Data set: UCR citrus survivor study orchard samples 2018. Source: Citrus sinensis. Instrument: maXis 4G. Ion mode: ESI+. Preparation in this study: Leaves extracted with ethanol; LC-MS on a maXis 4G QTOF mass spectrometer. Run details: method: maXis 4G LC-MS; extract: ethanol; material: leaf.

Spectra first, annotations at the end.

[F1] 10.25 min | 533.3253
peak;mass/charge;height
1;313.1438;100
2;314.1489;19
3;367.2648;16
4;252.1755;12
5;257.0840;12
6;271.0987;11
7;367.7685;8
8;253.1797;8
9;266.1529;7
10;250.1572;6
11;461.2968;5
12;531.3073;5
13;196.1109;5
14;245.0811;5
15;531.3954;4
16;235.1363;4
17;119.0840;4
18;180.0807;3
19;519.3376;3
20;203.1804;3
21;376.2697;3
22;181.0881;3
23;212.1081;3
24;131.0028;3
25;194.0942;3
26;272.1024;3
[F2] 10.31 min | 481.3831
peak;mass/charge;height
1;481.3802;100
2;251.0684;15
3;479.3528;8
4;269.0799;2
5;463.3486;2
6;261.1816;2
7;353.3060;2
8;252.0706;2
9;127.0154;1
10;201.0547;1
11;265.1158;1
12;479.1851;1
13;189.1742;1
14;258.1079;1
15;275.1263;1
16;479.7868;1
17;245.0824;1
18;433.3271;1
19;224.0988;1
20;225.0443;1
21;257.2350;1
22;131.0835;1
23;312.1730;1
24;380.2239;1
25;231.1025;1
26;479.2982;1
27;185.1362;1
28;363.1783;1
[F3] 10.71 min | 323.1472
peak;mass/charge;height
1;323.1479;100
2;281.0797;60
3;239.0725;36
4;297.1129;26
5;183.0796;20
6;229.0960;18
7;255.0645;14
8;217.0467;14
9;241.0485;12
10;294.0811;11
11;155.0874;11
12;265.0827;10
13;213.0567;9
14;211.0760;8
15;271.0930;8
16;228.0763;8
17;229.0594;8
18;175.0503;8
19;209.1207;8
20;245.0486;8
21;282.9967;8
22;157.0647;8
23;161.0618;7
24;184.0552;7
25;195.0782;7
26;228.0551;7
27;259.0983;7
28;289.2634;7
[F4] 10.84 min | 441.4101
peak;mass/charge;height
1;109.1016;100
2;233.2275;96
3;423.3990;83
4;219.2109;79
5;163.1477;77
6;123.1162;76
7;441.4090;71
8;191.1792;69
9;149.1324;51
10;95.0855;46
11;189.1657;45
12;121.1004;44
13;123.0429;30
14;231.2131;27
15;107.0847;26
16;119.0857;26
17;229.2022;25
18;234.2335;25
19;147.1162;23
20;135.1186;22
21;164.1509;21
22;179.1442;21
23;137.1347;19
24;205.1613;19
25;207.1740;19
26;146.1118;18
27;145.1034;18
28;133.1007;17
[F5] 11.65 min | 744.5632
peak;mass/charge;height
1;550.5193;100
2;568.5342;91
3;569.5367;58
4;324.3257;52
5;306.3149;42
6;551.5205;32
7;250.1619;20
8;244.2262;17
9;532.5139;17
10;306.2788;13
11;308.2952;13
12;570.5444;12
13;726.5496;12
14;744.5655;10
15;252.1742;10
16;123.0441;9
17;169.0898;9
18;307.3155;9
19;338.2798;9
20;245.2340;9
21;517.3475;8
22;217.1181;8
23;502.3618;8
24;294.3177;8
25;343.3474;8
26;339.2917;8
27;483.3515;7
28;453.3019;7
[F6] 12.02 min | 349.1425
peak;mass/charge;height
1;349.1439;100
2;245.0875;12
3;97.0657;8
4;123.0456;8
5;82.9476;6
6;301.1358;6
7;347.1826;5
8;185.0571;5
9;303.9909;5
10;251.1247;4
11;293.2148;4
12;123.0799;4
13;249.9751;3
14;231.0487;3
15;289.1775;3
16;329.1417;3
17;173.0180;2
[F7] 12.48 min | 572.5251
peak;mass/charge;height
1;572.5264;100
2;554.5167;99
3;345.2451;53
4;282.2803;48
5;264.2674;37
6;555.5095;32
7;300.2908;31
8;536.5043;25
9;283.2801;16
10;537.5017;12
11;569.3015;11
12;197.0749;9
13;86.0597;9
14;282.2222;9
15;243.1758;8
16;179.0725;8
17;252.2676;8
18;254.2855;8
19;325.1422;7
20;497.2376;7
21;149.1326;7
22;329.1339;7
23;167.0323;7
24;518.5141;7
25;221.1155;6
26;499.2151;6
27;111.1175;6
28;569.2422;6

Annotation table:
F1 (533.3253): Not annotated.
F2 (481.3831): Not annotated.
F3 (323.1472): Unassigned.
F4 (441.4101): Ion formula C31H53O+; adduct and structure open.
Structure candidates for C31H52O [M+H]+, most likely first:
  24-methylcycloart-25-en-3beta-ol, C=C(C)C(C)CCC(C)C1CCC2(C)C3CCC4C(C)(C)C(O)CCC45CC35CCC12C: 0.14
  CCC12CCC(C)C(C)C1C1=CCC3C4(C)CCC(O)C(C)(C)C4CCC3(C)C1(C)CC2: 0.12
  24-methylenecycloartanol, C=C(CCC(C)C1CCC2(C)C3CCC4C(C)(C)C(O)CCC45CC35CCC12C)C(C)C: 0.08
  CC1CC(C)(C)CC2C3=CCC4C5(C)CCC(O)C(C)(C)C5CCC4(C)C3(C)CCC12C: 0.06
  CC1CCC2(C)C(C)CC3(C)C(=CCC4C5(C)CCC(O)C(C)(C)C5CCC43C)C2C1C: 0.05
  something else: 0.55
Peak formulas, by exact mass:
  95.0855 = C7H11+
  107.0847 = C8H11+
  109.1016 = C8H13+
  119.0857 = C9H11+
  121.1004 = C9H13+
  123.1162 = C9H15+
  133.1007 = C10H13+
  147.1162 = C11H15+
  149.1324 = C11H17+
  163.1477 = C12H19+
  191.1792 = C14H23+
  207.1740 = C14H23O+
  219.2109 = C16H27+
  233.2275 = C17H29+
  423.3990 = C31H51+ (loss of H2O)
  441.4090 = C31H53O+ (precursor)
F5 (744.5632): Ion formula C41H78NO10+; adduct and structure open.
Peak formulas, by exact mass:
  123.0441 = C7H7O2+
  252.1742 = C18H22N+
  306.2788 = C20H36NO+
  306.3149 = C21H40N+
  308.2952 = C20H38NO+
  324.3257 = C21H42NO+
  483.3515 = C24H51O9+
  550.5193 = C35H68NO3+
  570.5444 = C35H72NO4+
  726.5496 = C41H76NO9+ (loss of H2O)
  744.5655 = C41H78NO10+ (precursor)
F6 (349.1425): Not annotated.
F7 (572.5251): Ion formula C34H70NO5+; adduct and structure open.
Peak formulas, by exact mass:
  86.0597 = C4H8NO+
  111.1175 = C8H15+
  149.1326 = C11H17+
  282.2803 = C18H36NO+
  300.2908 = C18H38NO2+
  536.5043 = C34H66NO3+ (loss of 2 H2O)
  554.5167 = C34H68NO4+ (loss of H2O)
  572.5264 = C34H70NO5+ (precursor)
